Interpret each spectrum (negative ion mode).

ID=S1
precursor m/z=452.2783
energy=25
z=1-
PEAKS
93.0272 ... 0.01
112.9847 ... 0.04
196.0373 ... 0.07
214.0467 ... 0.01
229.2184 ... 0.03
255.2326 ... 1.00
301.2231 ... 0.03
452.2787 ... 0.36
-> Level 3: LPE 16:0 | C21H44NO7P | [M-H]-. Elutes at 3.8 min.
Fragment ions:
  196.0373: C5H11NO5P-
  255.2326: C16H31O2- (loss of C5H12NO5P)
  452.2787: C21H43NO7P- (precursor)

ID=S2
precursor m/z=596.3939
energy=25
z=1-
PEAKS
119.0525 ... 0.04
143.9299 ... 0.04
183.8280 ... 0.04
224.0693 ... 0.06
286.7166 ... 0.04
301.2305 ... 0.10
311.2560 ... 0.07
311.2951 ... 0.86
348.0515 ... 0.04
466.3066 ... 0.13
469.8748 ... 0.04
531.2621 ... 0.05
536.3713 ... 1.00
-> LPC 20:0, C28H58NO7P, [M+HCOO]-; lysophosphatidylcholine by its class-specific fragments. Elutes at 3.9 min.
Fragment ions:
  224.0693: C7H15NO5P-
  311.2951: C20H39O2-
  536.3713: C27H55NO7P- (loss of C2H4O2)

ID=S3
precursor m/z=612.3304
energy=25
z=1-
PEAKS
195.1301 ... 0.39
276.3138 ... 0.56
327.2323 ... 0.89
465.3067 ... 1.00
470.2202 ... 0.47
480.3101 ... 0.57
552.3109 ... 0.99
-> Level 3: LPC 22:6 | C30H50NO7P | [M+HCOO]-. Elutes at 3.9 min.
Fragment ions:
  327.2323: C22H31O2-
  480.3101: C23H47NO7P- (loss of C8H4O2)

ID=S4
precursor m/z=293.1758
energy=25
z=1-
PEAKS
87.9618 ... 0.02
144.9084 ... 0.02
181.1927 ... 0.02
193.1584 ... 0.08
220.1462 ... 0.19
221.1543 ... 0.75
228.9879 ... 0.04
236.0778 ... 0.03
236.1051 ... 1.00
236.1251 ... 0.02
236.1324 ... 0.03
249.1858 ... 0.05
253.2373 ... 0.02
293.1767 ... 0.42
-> Composition C17H25O4-; not identified further. Elutes at 3.8 min.
Fragment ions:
  220.1462: C14H20O2-•
  221.1543: C14H21O2- (loss of C3H4O2)
  236.1051: C13H16O4-•
  249.1858: C16H25O2- (loss of CO2)
  293.1767: C17H25O4- (precursor)

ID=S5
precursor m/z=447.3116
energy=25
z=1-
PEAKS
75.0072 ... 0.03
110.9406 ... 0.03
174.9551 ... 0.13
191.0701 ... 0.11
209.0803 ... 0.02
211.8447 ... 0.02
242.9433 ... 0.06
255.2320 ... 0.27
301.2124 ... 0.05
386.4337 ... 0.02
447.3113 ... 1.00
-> Unknown. Elutes at 3.9 min.

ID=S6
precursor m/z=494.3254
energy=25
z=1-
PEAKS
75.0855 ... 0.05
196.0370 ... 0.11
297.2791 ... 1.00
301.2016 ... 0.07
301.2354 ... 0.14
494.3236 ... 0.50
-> LPE 19:0, C24H50NO7P, [M-H]-; lysophosphatidylethanolamine by its class-specific fragments. The spectrum gives chain length, not branching or attachment site. Elutes at 3.8 min.
Fragment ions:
  196.0370: C5H11NO5P-
  297.2791: C19H37O2- (loss of C5H12NO5P)
  494.3236: C24H49NO7P- (precursor)

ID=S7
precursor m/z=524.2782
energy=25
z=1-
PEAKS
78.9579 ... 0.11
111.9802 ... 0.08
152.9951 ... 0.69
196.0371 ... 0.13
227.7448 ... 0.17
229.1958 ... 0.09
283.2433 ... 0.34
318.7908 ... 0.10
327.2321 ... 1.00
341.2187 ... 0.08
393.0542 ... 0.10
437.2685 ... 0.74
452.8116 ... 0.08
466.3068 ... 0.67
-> lysophosphatidylethanolamine; LPE 22:6; C27H44NO7P; [M-H]-. Elutes at 3.9 min.
Fragment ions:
  152.9951: C3H6O5P-
  196.0371: C5H11NO5P-
  229.1958: C17H25-
  283.2433: C21H31-
  327.2321: C22H31O2- (loss of C5H12NO5P)
  437.2685: C24H40NO4P-•

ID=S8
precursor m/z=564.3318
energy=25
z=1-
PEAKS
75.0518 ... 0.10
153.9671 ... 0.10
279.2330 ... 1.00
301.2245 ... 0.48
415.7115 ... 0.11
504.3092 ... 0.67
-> Level 3: LPC 18:2 | C26H50NO7P | [M+HCOO]-. Elutes at 3.8 min.
Fragment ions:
  279.2330: C18H31O2-
  504.3092: C25H47NO7P- (loss of C2H4O2)

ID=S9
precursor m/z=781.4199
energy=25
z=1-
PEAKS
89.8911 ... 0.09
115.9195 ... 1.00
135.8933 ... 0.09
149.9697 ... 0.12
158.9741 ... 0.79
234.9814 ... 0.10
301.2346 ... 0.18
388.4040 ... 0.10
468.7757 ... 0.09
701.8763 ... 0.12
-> No confident match or formula. Elutes at 3.9 min.

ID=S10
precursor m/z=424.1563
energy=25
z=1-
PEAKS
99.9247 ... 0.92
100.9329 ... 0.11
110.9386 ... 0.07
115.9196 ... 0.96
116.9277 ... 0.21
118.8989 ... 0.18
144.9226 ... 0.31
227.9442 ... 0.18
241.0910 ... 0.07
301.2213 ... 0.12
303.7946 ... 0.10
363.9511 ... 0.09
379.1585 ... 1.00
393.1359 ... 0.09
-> No confident match or formula. Elutes at 3.8 min.

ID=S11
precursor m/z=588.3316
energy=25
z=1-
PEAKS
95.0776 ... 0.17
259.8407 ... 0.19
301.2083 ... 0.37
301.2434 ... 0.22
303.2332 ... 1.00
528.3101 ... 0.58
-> LPC 20:4, C28H50NO7P, [M+HCOO]-; lysophosphatidylcholine by its class-specific fragments. Double-bond position and branching are not determined. Elutes at 3.7 min.
Fragment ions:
  303.2332: C20H31O2-
  528.3101: C27H47NO7P- (loss of C2H4O2)

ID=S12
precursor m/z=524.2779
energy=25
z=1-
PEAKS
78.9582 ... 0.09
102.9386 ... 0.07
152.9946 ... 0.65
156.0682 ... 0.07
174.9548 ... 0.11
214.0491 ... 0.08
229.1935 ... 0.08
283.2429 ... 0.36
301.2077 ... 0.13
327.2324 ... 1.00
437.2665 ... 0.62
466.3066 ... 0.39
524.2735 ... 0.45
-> Fragments are those of a lysophosphatidylethanolamine. Mass fits LPE 22:6, C27H44NO7P, as [M-H]-. Elutes at 3.7 min.
Fragment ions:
  78.9582: O3P-
  214.0491: C5H13NO6P-
  283.2429: C21H31-
  327.2324: C22H31O2- (loss of C5H12NO5P)
  524.2735: C27H43NO7P- (precursor)

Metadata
Species: Mus musculus
Acquired on: Thermo Q Exactive Plus Orbitrap
Preparation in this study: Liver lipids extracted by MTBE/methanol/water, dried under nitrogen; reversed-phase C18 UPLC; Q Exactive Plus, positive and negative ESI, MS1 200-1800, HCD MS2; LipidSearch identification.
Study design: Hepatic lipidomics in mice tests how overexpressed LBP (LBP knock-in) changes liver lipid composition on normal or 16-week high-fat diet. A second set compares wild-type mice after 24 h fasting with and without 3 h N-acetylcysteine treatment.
Sample metadata: method: negative mode, reversed phase C18; material: liver; time: 3 h NAC; treatment: 24 h fasting then N-acetylcysteine; genotype: wild type
Dataset: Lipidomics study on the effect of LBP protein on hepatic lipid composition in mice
